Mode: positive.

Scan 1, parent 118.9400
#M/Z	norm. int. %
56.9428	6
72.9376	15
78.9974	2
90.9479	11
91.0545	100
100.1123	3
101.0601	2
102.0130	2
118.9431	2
No annotation. tR 3.9 min.

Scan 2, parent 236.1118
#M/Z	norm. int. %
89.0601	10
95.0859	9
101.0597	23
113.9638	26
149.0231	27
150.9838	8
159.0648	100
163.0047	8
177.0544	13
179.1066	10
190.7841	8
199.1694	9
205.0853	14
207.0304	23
Likely formula C9H14O6 ([M+NH4]+, ion C9H18NO6+). Confidence 0.94. tR 2.9 min.
Peaks:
  159.0648 C7H11O4+ (loss of C2H7NO2)
  101.0597 C5H9O2+ (loss of C4H9NO4)
  95.0859 C7H11+ (loss of C2H7NO6)
  89.0601 C4H9O2+ (loss of C5H9NO4)
Ranked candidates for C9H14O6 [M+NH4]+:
  triacetin, CC(=O)OCC(COC(C)=O)OC(C)=O, p=17%
  1,1-diacetyloxypropan-2-yl acetate, CC(=O)OC(C)C(OC(C)=O)OC(C)=O, p=17%
  not listed, p=66%

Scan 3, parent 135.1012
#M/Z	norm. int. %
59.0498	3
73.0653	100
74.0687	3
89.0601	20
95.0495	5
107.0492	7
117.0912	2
The ion is C6H15O3+. Class: Organooxygen compounds. Confidence 1.00. tR 2.6 min.
Peaks:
  89.0601 C4H9O2+ (loss of C2H6O)
  73.0653 C4H9O+ (loss of C2H6O2)

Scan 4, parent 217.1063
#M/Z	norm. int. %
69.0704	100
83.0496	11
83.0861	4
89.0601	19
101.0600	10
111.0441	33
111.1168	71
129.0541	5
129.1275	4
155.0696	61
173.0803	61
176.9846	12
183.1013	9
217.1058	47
Likely formula C10H16O5 ([M+H]+, ion C10H17O5+). Confidence 0.88. tR 4.4 min.
Peaks:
  217.1058 C10H17O5+ (precursor)
  173.0803 C8H13O4+ (loss of C2H4O)
  155.0696 C8H11O3+ (loss of C2H6O2)
  129.1275 C8H17O+ (loss of C2O4)
  129.0541 C6H9O3+ (loss of C4H8O2)
  111.1168 C8H15+ (loss of C2H2O5)
  111.0441 C6H7O2+ (loss of C4H10O3)
  101.0600 C5H9O2+ (loss of C5H8O3)
  89.0601 C4H9O2+ (loss of C6H8O3)
  83.0861 C6H11+ (loss of C4H6O5)
  83.0496 C5H7O+ (loss of C5H10O4)
  69.0704 C5H9+ (loss of C5H8O5)
Ranked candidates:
  Lactone G (AA-DEG), O=C1CCCCC(=O)OCCOCCO1 as [M+H]+, p=30%
  bis(2-hydroxyethyl) hexanedioate, O=C(CCCCC(=O)OCCO)OCCO as [M+H-H2O]+, p=10%
  6-[2-(2-hydroxyethoxy)ethoxy]-6-oxohexanoic acid, O=C(O)CCCCC(=O)OCCOCCO as [M+H-H2O]+, p=3%
  not listed, p=57%

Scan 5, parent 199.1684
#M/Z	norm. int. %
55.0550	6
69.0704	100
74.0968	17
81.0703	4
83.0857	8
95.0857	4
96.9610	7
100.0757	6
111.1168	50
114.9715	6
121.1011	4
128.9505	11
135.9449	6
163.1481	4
Likely formula C12H22O2 ([M+H]+, ion C12H23O2+). Confidence 0.90. tR 2.4 min.
Peaks:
  163.1481 C12H19+ (loss of 2 H2O)
  111.1168 C8H15+ (loss of C4H8O2)
  83.0857 C6H11+ (loss of C6H12O2)
  81.0703 C6H9+ (loss of C6H14O2)
  69.0704 C5H9+ (loss of C7H14O2)
  55.0550 C4H7+ (loss of C8H16O2)

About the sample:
The study covers: Bacteria, Fungi
MS platform: Q Exactive Plus
Run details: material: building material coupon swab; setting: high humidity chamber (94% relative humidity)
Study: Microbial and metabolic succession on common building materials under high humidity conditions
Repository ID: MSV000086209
